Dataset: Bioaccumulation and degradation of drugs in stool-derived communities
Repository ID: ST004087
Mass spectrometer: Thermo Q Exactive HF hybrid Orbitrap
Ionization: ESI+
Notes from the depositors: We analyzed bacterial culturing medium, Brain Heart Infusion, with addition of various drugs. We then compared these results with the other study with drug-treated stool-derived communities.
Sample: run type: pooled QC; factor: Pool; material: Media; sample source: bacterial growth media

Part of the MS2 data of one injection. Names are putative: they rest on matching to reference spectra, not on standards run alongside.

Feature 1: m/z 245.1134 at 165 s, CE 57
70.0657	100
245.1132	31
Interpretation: Ion formula C10H17N2O5+; adduct and structure open.
Structure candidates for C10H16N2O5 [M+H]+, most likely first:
Prolylglutamic acid, O=C(O)CCC(NC(=O)C1CCCN1)C(=O)O, p=36%
none of these, p=64%

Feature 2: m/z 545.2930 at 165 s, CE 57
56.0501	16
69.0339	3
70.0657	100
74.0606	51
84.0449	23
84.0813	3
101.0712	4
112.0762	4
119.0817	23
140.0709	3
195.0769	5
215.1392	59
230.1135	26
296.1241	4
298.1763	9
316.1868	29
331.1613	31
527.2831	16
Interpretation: Ion C23H41N6O9+, likely [M+H]+ of C23H40N6O9; structure open.

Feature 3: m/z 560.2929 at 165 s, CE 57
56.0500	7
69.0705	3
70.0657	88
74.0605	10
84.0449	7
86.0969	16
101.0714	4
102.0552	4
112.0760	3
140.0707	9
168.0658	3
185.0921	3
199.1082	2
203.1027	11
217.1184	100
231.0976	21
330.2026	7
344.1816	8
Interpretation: Assigned ions: 231.0976 C9H15N2O5+, 217.1184 C9H17N2O4+, 86.0969 C5H12N+, 70.0657 C4H8N+. Ion C24H42N5O10+, likely [M+H]+ of C24H41N5O10; structure open. Likely class: Polypeptides.
Structure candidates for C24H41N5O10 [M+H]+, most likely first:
CCC(C)C(NC(=O)C(CCC(=O)O)NC(=O)C(N)C(C)O)C(=O)N1CCCC1C(=O)NC(C(=O)O)C(C)O (in silico), p=20%
none of these, p=80%

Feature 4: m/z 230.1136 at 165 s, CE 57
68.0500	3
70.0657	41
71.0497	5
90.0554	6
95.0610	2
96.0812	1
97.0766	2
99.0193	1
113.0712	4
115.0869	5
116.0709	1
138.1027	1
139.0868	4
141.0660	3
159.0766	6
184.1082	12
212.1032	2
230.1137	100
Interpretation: Peaks explained: 184.1082 C8H14N3O2+, 159.0766 C6H11N2O3+, 90.0554 C3H8NO2+, 70.0657 C4H8N+. Ion formula C9H16N3O4+; adduct and structure open. Likely class: Carboxylic acids and derivatives.

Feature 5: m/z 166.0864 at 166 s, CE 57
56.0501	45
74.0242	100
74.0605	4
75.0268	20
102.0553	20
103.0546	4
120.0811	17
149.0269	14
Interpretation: Assigned ions: 120.0811 C8H10N+, 103.0546 C8H7+, 102.0553 C4H8NO2+, 74.0242 C2H4NO2+, 56.0501 C3H6N+. Ion formula C9H12NO2+; adduct and structure open. May be an in-source fragment.

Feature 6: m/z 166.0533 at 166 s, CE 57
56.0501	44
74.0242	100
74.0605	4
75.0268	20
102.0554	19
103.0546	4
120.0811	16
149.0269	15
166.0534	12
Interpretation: Fragments: 74.0242 C2H4NO2+, 56.0501 C3H6N+. [M+H]+, C5H11NO3S, CS(=O)CCC(N)C(=O)O, Methionine sulfoxide [level 2] Regioisomers cannot be ruled out by MS2.

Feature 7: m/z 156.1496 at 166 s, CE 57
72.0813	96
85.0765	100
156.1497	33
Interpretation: Ion C8H18N3+, likely [M+H]+ of C8H17N3; structure open.

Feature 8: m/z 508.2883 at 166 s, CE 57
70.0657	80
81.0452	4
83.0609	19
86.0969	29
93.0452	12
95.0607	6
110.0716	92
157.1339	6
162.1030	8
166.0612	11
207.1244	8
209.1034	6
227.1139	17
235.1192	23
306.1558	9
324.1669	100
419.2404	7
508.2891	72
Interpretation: Ion C23H38N7O6+, likely [M+H]+ of C23H37N7O6; structure open.
Structure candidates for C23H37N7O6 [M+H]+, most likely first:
CC(C)CC(NC(=O)C(C)N)C(=O)N1CCCC1C(=O)NC(Cc1c[nH]cn1)C(=O)NC(C)C(=O)O, p=28%
CCC(C)C(NC(=O)C(C)N)C(=O)N1CCCC1C(=O)NC(Cc1cnc[nH]1)C(=O)NC(C)C(=O)O (in silico), p=8%
none of these, p=64%

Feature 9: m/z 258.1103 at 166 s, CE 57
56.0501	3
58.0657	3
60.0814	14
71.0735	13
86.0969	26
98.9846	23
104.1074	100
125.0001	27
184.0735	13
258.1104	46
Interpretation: [M+H]+, C8H20NO6P, C[N+](C)(C)CCOP(=O)([O-])OCC(O)CO, Glycero-3-phosphocholine [level 2]

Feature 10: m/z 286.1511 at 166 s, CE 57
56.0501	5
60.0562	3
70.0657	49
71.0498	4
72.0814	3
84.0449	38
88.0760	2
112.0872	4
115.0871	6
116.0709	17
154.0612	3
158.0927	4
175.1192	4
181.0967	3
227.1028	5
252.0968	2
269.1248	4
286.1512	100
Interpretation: Ion C11H20N5O4+, likely [M+H]+ of C11H19N5O4; structure open. Likely class: Carboxylic acids and derivatives.
Structure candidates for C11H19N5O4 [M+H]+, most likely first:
NC(N)=NCCCC(NC(=O)C1CCC(=O)N1)C(=O)O, p=17%
none of these, p=83%

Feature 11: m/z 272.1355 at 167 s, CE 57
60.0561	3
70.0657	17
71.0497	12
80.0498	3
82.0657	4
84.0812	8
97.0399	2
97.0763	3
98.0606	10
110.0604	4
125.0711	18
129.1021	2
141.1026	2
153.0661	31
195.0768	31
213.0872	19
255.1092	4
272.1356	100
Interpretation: Ion C10H18N5O4+, likely [M+H]+ of C10H17N5O4; structure open.
Structure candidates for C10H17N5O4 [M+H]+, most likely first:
cyclo(L-arginyl-aspartyl), N=C(N)NCCCC1NC(=O)C(CC(=O)O)NC1=O, p=39%
none of these, p=61%

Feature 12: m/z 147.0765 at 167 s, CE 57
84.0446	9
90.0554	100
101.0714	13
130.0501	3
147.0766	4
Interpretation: Assigned ions: 101.0714 C4H9N2O+, 90.0554 C3H8NO2+, 84.0446 C4H6NO+. Ion formula C5H11N2O3+; adduct and structure open.

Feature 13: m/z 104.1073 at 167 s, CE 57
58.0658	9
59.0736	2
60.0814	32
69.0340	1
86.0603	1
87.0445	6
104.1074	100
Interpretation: Fragments: 60.0814 C3H10N+, 58.0658 C3H8N+. Ion formula C5H14NO+; adduct and structure open. May be an in-source fragment.

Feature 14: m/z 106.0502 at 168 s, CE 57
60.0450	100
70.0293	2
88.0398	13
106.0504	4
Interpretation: Best structure, with high confidence: SERINE, NC(CO)C(=O)O (C3H7NO3, [M+H]+).
Structure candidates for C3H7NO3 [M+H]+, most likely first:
SERINE, NC(CO)C(=O)O, p=92%
none of these, p=8%

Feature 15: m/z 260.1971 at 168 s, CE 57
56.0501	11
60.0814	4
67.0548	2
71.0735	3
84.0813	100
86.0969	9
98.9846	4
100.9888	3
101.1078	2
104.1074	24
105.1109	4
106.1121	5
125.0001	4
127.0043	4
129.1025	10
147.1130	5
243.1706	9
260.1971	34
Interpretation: [M+H]+ of C12H25N3O3. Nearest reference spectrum H-Lys-Leu-OH, CC(C)CC(NC(=O)C(N)CCCCN)C(=O)O; the fit is partial, so an isomer is as likely.

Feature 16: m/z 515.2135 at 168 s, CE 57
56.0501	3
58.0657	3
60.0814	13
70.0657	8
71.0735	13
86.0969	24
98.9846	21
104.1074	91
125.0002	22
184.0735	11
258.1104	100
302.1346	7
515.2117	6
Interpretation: Ion formula C16H41N2O12P2+; adduct and structure open. Likely class: Glycerophospholipids.

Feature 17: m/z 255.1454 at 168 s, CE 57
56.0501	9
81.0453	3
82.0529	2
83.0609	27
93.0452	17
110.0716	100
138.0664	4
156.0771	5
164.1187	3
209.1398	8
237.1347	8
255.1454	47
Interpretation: [M+H]+ of C11H18N4O3. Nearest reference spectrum histidyl-dl-valine, CC(C)C(NC(=O)C(N)Cc1cnc[nH]1)C(=O)O; the fit is partial, so an isomer is as likely.

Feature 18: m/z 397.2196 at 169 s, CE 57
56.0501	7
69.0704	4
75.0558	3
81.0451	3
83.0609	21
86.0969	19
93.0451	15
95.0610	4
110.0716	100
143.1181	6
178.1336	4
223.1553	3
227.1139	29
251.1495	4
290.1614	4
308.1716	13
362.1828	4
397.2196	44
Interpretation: Ion C17H29N6O5+, likely [M+H]+ of C17H28N6O5; structure open. Likely class: Polypeptides.
Structure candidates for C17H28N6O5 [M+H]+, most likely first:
CCC(C)C(NC(=O)CN)C(=O)NC(Cc1cnc[nH]1)C(=O)NC(C)C(=O)O (in silico), p=18%
none of these, p=82%

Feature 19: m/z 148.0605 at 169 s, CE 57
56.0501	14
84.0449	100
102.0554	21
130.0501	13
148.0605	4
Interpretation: Ion formula C5H10NO4+; adduct and structure open. May be an in-source fragment.

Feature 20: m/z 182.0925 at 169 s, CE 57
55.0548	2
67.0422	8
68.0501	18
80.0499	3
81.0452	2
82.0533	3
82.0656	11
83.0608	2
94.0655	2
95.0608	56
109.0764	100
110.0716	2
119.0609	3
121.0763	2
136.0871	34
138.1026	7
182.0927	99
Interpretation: Assigned ions: 109.0764 C6H9N2+, 95.0608 C5H7N2+. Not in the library, but it fragments like histidine (NC(Cc1cnc[nH]1)C(=O)O) offset by +26.0157 = +C2H2. (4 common, 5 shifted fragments) That gives C8H11N3O2 ([M+H]+). The scaffold is a hypothesis.

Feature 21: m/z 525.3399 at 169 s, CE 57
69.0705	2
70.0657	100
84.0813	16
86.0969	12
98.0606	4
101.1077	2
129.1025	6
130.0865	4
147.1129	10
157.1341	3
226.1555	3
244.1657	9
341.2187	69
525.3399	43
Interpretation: Peaks explained: 341.2187 C16H29N4O4+, 84.0813 C5H10N+, 70.0657 C4H8N+. Ion C25H45N6O6+, likely [M+H]+ of C25H44N6O6; structure open. Likely class: Polypeptides.
Structure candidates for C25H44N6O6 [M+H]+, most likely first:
CCC(C)C(NC(=O)C(C)N)C(=O)N1CCCC1C(=O)N1CCCC1C(=O)NC(CCCCN)C(=O)O (in silico), p=15%
CC(C)CC(NC(=O)C(C)N)C(=O)N1CCCC1C(=O)N1CCCC1C(=O)NC(CCCCN)C(=O)O (in silico), p=9%
none of these, p=76%

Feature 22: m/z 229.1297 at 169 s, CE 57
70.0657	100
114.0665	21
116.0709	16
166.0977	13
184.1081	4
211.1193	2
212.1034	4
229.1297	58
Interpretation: Tentative: N(delta)-(5-Methyl-4-oxo-2-imidazolin-2-yl)ornithine (C9H16N4O3, [M+H]+), CC1N=C(NCCCC(N)C(=O)O)NC1=O, or a close isomer. Alternative with the same formula: Cc1[nH]c(NCCCC(N)C(=O)O)nc1O.

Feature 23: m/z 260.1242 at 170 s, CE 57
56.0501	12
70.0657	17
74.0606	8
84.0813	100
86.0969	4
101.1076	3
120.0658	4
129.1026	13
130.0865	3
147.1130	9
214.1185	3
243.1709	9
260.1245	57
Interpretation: Ion formula C10H18N3O5+; adduct and structure open.

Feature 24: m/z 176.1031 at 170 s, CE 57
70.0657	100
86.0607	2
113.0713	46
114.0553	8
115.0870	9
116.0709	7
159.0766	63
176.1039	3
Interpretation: C6H13N3O3, seen as [M+H]+. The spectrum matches Citrulline, NC(=O)NCCCC(N)C(=O)O (MSI level 2).

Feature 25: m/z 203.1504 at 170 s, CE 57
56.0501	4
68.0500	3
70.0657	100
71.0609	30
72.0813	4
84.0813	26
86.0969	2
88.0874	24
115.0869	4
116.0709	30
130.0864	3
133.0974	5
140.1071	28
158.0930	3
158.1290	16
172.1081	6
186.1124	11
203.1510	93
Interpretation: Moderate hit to Symmetric dimethylarginine, CN=C(NC)NCCCC(N)C(=O)O; C8H18N4O2 as [M+H]+. The formula is firmer than the structure. The spectrum does not separate it from N,N-dimethylarginine (CN(C)C(=N)NCCCC(N)C(=O)O).

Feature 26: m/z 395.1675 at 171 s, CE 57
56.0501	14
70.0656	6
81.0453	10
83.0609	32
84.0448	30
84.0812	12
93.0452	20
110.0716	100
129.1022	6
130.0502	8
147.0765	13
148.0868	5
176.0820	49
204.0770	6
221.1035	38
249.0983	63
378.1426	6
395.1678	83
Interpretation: Ion C16H23N6O6+, likely [M+H]+ of C16H22N6O6; structure open.
Structure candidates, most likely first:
NC(=O)CCC(NC(=O)C(Cc1cnc[nH]1)NC(=O)C1CCC(=O)N1)C(=O)O as [M+H]+ (in silico), p=17%
NC(=O)CCC(NC(=O)C(Cc1cnc[nH]1)NC(=O)C(N)CCC(=O)O)C(=O)O as [M+H-H2O]+, p=11%
none of these, p=72%

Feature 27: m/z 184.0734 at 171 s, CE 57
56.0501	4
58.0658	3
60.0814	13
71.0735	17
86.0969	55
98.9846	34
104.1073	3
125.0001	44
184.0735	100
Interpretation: [M]+, C5H15NO4P, C[N+](C)(C)CCOP(=O)(O)O, Phosphocholine [level 2]

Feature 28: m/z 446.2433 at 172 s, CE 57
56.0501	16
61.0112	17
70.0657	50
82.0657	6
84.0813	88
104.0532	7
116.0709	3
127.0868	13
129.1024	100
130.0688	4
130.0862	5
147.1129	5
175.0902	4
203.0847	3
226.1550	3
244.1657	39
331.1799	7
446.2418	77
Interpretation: Ion C19H36N5O5S+, likely [M+H]+ of C19H35N5O5S; structure open.
Structure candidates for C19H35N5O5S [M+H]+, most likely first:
CSCCC(NC(=O)C(C)N)C(=O)NC(CCCCN)C(=O)N1CCCC1C(=O)O (in silico), p=13%
none of these, p=87%

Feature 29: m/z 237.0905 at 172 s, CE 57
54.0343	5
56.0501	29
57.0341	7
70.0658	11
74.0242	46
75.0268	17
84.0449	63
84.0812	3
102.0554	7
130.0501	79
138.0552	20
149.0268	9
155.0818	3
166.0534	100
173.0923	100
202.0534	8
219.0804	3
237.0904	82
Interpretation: Ion C8H17N2O4S+, likely [M+H]+ of C8H16N2O4S; structure open.
Structure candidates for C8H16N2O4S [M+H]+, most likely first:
2-(2-aminopropanoylamino)-4-methylsulfinylbutanoic acid, CC(N)C(=O)NC(CCS(C)=O)C(=O)O, p=28%
none of these, p=72%
